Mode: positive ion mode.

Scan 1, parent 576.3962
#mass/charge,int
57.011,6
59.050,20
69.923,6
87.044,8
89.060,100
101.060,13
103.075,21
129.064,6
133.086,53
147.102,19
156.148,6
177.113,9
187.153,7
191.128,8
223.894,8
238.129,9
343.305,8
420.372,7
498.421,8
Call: C26H58NO12+; most likely C26H54O12 as [M+NH4]+. No structure assigned. Retention time: 3.2 min.
Peak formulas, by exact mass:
238.129 = C9H20NO6+
191.128 = C9H19O4+
177.113 = C8H17O4+
147.102 = C7H15O3+
133.086 = C6H13O3+
103.075 = C5H11O2+
101.060 = C5H9O2+
89.060 = C4H9O2+
87.044 = C4H7O2+
59.050 = C3H7O+
Candidates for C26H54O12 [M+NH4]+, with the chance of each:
COCCOCCOCCOCCOCCOCCOCCOCCOCCOCCOCCOC(C)C, p=21%
CCCOCCOCCOCCOCCOCCOCCOCCOCCOCCOCCOCCOC, p=9%
CCCOCCOCCOCCOCC(COCCOCCOCCOC)OCCOCCOCCOC, p=4%
none of these, p=66%

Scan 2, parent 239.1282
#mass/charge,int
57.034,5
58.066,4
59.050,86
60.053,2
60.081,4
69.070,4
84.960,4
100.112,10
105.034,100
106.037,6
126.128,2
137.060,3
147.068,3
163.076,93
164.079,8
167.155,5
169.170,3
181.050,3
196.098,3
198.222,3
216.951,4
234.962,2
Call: C13H19O4+; most likely C13H18O4 as [M+H]+. No structure assigned. Retention time: 3.9 min.
Peak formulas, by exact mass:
163.076 = C10H11O2+
105.034 = C7H5O+
59.050 = C3H7O+
57.034 = C3H5O+
Candidates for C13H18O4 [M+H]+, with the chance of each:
1-(1-hydroxypropan-2-yloxy)propan-2-yl benzoate, CC(CO)OCC(C)OC(=O)c1ccccc1, p=5%
3-(3-hydroxypropoxy)propyl benzoate, O=C(OCCCOCCCO)c1ccccc1, p=4%
1-(2-hydroxypropoxy)propan-2-yl benzoate, CC(O)COCC(C)OC(=O)c1ccccc1, p=3%
none of these, p=88%

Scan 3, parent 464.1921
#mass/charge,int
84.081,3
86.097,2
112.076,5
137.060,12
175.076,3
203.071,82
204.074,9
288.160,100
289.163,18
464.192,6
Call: C23H30NO9+; most likely C23H29NO9 as [M+H]+. No structure assigned. Retention time: 3.4 min.
Peak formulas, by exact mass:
464.192 = C23H30NO9+ precursor
288.160 = C17H22NO3+
203.071 = C12H11O3+
137.060 = C8H9O2+
112.076 = C6H10NO+
Candidates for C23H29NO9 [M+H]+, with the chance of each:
COc1cc(C=CC=CC(=O)N2CCCCC2)ccc1OC1OC(C(=O)O)C(O)C(O)C1O (in silico), p=21%
COc1ccc(C=CC=CC(=O)N2CCCCC2)cc1OC1OC(C(=O)O)C(O)C(O)C1O (in silico), p=3%
none of these, p=76%

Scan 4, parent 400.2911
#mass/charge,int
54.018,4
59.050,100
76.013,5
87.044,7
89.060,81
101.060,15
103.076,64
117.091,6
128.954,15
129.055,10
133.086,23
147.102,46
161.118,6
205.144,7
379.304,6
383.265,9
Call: C18H42NO8+; most likely C18H38O8 as [M+NH4]+. No structure assigned. Retention time: 3.0 min.
Peak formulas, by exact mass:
383.265 = C18H39O8+
205.144 = C10H21O4+
161.118 = C8H17O3+
147.102 = C7H15O3+
133.086 = C6H13O3+
129.055 = C6H9O3+
117.091 = C6H13O2+
103.076 = C5H11O2+
101.060 = C5H9O2+
89.060 = C4H9O2+
87.044 = C4H7O2+
59.050 = C3H7O+

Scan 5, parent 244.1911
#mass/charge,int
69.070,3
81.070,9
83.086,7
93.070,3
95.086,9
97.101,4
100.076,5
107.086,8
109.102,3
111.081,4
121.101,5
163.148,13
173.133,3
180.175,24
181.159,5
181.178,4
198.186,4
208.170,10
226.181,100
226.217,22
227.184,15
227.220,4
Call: C13H26NO3+; most likely C13H25NO3 as [M+H]+. No structure assigned. Retention time: 3.8 min.
Peak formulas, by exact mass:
226.181 = C13H24NO2+
208.170 = C13H22NO+
198.186 = C12H24NO+
181.159 = C12H21O+
180.175 = C12H22N+
163.148 = C12H19+
121.101 = C9H13+
111.081 = C7H11O+
107.086 = C8H11+
100.076 = C5H10NO+
95.086 = C7H11+
83.086 = C6H11+
81.070 = C6H9+
Candidates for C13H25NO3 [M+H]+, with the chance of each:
13-amino-13-oxotridecanoic acid, NC(=O)CCCCCCCCCCCC(=O)O (in silico), p=21%
none of these, p=79%

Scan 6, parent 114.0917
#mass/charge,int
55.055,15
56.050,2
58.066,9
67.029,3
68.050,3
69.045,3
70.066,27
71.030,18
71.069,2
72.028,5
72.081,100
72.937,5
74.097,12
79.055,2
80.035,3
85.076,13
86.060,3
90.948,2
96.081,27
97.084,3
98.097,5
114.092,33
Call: The ion is C6H12NO+. Retention time: 3.8 min.
Peak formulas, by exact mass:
114.092 = C6H12NO+ precursor
96.081 = C6H10N+
72.081 = C4H10N+
70.066 = C4H8N+
58.066 = C3H8N+
55.055 = C4H7+

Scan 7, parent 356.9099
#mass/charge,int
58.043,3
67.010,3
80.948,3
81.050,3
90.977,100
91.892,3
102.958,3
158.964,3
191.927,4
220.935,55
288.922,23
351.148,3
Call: Not annotated. Retention time: 3.9 min.

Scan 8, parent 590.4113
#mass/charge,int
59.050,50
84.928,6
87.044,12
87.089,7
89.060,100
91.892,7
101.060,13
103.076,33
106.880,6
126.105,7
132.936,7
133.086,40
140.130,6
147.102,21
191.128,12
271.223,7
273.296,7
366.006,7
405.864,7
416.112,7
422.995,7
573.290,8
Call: C27H60NO12+; most likely C27H56O12 as [M+NH4]+. No structure assigned. Class: Organooxygen compounds. Retention time: 3.4 min.
Peak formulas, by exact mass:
191.128 = C9H19O4+
147.102 = C7H15O3+
133.086 = C6H13O3+
103.076 = C5H11O2+
101.060 = C5H9O2+
89.060 = C4H9O2+
87.044 = C4H7O2+
59.050 = C3H7O+

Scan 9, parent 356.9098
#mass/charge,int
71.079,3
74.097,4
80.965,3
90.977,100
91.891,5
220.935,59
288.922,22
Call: Unassigned. Retention time: 3.7 min.

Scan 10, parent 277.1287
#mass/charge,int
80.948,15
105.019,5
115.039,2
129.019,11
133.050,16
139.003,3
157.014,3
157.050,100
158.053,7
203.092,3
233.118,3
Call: Triethyl citrate, C12H20O7, [M+H]+, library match (level 2). SMILES CCOC(=O)CC(O)(CC(=O)OCC)C(=O)OCC. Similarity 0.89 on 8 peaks. Retention time: 3.7 min.
Peak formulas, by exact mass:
203.092 = C9H15O5+
157.050 = C7H9O4+
133.050 = C5H9O4+
129.019 = C5H5O4+
115.039 = C5H7O3+
105.019 = C3H5O4+

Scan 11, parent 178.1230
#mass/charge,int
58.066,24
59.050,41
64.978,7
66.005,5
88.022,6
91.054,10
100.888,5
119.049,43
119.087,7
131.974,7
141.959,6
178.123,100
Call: The ion is C11H16NO+. Retention time: 3.1 min.
Peak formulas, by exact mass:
178.123 = C11H16NO+ precursor
119.087 = C9H11+
119.049 = C8H7O+
91.054 = C7H7+
59.050 = C3H7O+
58.066 = C3H8N+
Candidates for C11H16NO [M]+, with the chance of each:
(2-formylphenyl)methyl-trimethylazanium, C[N+](C)(C)Cc1ccccc1C=O, p=13%
trimethyl(phenacyl)azanium, C[N+](C)(C)CC(=O)c1ccccc1, p=9%
[(E)-2-(4-hydroxyphenyl)ethenyl]-trimethylazanium, C[N+](C)(C)C=Cc1ccc(O)cc1, p=3%
none of these, p=75%

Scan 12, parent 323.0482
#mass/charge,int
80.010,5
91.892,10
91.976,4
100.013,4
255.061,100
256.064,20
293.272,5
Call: No annotation. Retention time: 3.6 min.

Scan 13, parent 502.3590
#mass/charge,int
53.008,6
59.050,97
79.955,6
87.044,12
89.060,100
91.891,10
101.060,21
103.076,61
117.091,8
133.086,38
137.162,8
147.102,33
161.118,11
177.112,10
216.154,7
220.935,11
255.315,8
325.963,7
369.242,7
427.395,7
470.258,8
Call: C23H52NO10+; most likely C23H48O10 as [M+NH4]+. No structure assigned. Retention time: 3.3 min.
Peak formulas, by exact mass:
177.112 = C8H17O4+
161.118 = C8H17O3+
147.102 = C7H15O3+
133.086 = C6H13O3+
117.091 = C6H13O2+
103.076 = C5H11O2+
101.060 = C5H9O2+
89.060 = C4H9O2+
87.044 = C4H7O2+
59.050 = C3H7O+
Candidates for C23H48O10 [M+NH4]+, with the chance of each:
CCCCOCCOCCOCCOCCOCCOCCOCCOCCOCCOC, p=20%
none of these, p=80%

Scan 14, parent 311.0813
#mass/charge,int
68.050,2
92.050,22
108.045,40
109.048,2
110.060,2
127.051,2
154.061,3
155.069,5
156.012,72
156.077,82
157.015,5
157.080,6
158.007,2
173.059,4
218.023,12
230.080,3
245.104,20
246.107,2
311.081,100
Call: Putatively Sulfadimethoxine (C12H14N4O4S, [M+H]+): COc1cc(NS(=O)(=O)c2ccc(N)cc2)nc(OC)n1 Could also be Sulfadoxine (COc1ncnc(NS(=O)(=O)c2ccc(N)cc2)c1OC). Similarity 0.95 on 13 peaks. Retention time: 3.4 min.
Peak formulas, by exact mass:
311.081 = C12H15N4O4S+ precursor
245.104 = C12H13N4O2+
218.023 = C6H8N3O4S+
156.077 = C6H10N3O2+
156.012 = C6H6NO2S+
154.061 = C6H8N3O2+
127.051 = C5H7N2O2+
110.060 = C6H8NO+
108.045 = C6H6NO+
92.050 = C6H6N+

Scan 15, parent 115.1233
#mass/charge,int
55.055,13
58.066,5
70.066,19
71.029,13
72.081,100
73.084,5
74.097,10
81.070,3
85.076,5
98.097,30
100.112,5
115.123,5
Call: C6H15N2+; most likely C6H14N2 as [M+H]+. No structure assigned. Retention time: 3.0 min.
Peak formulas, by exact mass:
115.123 = C6H15N2+ precursor
98.097 = C6H12N+
85.076 = C4H9N2+
74.097 = C4H12N+
72.081 = C4H10N+
70.066 = C4H8N+
58.066 = C3H8N+
55.055 = C4H7+
Candidates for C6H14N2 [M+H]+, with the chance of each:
2-(butylideneamino)ethanamine, CCCC=NCCN, p=12%
2,3-dimethylpiperazine, CC1NCCNC1C, p=3%
none of these, p=85%

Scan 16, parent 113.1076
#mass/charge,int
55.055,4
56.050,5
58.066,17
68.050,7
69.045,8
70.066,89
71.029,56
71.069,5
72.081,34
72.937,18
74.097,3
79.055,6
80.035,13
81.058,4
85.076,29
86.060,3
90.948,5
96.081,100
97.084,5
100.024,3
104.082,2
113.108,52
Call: The ion is C6H13N2+. Retention time: 3.4 min.
Peak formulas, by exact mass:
113.108 = C6H13N2+ precursor
96.081 = C6H10N+
85.076 = C4H9N2+
72.081 = C4H10N+
70.066 = C4H8N+
69.045 = C3H5N2+
68.050 = C4H6N+
58.066 = C3H8N+
56.050 = C3H6N+

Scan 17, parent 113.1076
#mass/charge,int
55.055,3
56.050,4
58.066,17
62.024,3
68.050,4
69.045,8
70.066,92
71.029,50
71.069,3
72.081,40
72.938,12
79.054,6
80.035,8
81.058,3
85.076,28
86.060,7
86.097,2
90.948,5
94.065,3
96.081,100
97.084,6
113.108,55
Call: The ion is C6H13N2+. Retention time: 3.8 min.
Peak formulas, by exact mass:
113.108 = C6H13N2+ precursor
96.081 = C6H10N+
85.076 = C4H9N2+
72.081 = C4H10N+
70.066 = C4H8N+
69.045 = C3H5N2+
58.066 = C3H8N+
56.050 = C3H6N+

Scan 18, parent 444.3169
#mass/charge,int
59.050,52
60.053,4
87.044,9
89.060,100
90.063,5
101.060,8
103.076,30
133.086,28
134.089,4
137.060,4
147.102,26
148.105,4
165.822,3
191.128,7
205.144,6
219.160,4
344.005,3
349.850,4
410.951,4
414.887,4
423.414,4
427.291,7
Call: C20H46NO9+; most likely C20H42O9 as [M+NH4]+. No structure assigned. Retention time: 3.1 min.
Peak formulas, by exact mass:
427.291 = C20H43O9+
205.144 = C10H21O4+
191.128 = C9H19O4+
147.102 = C7H15O3+
133.086 = C6H13O3+
103.076 = C5H11O2+
101.060 = C5H9O2+
89.060 = C4H9O2+
87.044 = C4H7O2+
59.050 = C3H7O+

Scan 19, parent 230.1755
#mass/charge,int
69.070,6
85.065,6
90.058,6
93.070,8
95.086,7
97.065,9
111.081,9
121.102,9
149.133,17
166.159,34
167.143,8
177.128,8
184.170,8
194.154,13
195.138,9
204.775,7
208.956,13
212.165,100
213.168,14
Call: C12H24NO3+; most likely C12H23NO3 as [M+H]+. No structure assigned. Retention time: 3.5 min.
Peak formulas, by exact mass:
212.165 = C12H22NO2+
195.138 = C12H19O2+
194.154 = C12H20NO+
184.170 = C11H22NO+
177.128 = C12H17O+
167.143 = C11H19O+
166.159 = C11H20N+
149.133 = C11H17+
121.102 = C9H13+
111.081 = C7H11O+
97.065 = C6H9O+
95.086 = C7H11+
93.070 = C7H9+
85.065 = C5H9O+
69.070 = C5H9+
Candidates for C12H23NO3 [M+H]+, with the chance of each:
12-amino-12-oxododecanoic acid, NC(=O)CCCCCCCCCCC(=O)O (in silico), p=21%
none of these, p=79%

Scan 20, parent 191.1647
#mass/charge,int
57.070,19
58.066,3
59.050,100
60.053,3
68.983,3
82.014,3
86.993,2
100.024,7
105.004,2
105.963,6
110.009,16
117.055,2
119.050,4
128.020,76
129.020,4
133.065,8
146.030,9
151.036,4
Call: C10H23O3+; most likely C10H22O3 as [M+H]+. No structure assigned. Retention time: 3.7 min.
Peak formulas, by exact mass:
59.050 = C3H7O+
57.070 = C4H9+
Candidates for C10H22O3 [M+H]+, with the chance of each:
1-(1-butoxypropan-2-yloxy)propan-2-ol, CCCCOCC(C)OCC(C)O, p=27%
2-(2-butoxypropoxy)propan-1-ol, CCCCOC(C)COC(C)CO, p=5%
3-(3-butoxypropoxy)propan-1-ol, CCCCOCCCOCCCO (in silico), p=3%
1-(2-butoxypropoxy)propan-2-ol, CCCCOC(C)COCC(C)O, p=3%
none of these, p=62%

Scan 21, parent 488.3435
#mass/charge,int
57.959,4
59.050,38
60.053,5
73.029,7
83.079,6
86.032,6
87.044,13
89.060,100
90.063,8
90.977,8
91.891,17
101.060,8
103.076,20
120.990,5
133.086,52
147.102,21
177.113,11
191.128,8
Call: C22H50NO10+; most likely C22H46O10 as [M+NH4]+. No structure assigned. Retention time: 3.2 min.
Peak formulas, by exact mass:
191.128 = C9H19O4+
177.113 = C8H17O4+
147.102 = C7H15O3+
133.086 = C6H13O3+
103.076 = C5H11O2+
101.060 = C5H9O2+
89.060 = C4H9O2+
87.044 = C4H7O2+
73.029 = C3H5O2+
59.050 = C3H7O+
Candidates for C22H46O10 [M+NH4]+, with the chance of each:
CCCOCCOCCOCCOCCOCCOCCOCCOCCOCCOC, p=28%
COCCOCCOCCOCCOCCOCCOCCOCCOCCOC(C)C, p=11%
none of these, p=61%

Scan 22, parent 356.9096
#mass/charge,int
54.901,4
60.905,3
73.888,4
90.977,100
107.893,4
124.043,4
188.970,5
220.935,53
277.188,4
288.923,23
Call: Not annotated. Retention time: 3.3 min.

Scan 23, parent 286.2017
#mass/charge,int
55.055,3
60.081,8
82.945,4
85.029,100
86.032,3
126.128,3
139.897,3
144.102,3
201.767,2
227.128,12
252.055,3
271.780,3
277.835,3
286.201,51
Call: Lipid: CAR 8:1 (C15H27NO4, [M+H]+). Retention time: 3.1 min.
Peak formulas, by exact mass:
286.201 = C15H28NO4+ precursor
227.128 = C12H19O4+
85.029 = C4H5O2+
60.081 = C3H10N+

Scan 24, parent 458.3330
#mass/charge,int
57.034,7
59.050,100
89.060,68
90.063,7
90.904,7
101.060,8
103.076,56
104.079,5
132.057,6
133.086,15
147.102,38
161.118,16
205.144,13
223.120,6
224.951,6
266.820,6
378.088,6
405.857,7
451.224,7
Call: C21H48NO9+; most likely C21H44O9 as [M+NH4]+. No structure assigned. Class: Organooxygen compounds. Retention time: 3.3 min.
Peak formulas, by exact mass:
205.144 = C10H21O4+
161.118 = C8H17O3+
147.102 = C7H15O3+
133.086 = C6H13O3+
103.076 = C5H11O2+
101.060 = C5H9O2+
89.060 = C4H9O2+
59.050 = C3H7O+
57.034 = C3H5O+
Candidates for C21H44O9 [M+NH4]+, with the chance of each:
CCCCOCCOCCOCCOCCOCCOCCOCCOCCOC, p=17%
none of these, p=83%

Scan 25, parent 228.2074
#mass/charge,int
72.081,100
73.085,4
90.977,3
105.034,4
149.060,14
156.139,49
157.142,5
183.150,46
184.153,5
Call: The ion is C12H26N3O+. Retention time: 3.2 min.
Peak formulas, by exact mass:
183.150 = C10H19N2O+
156.139 = C9H18NO+
105.034 = C7H5O+
72.081 = C4H10N+

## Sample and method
Sample origin: Homo sapiens
Acquired on: Q Exactive
Material: serum
Title: U19 T1000 Serum Untargeted Metabolomics
Accession: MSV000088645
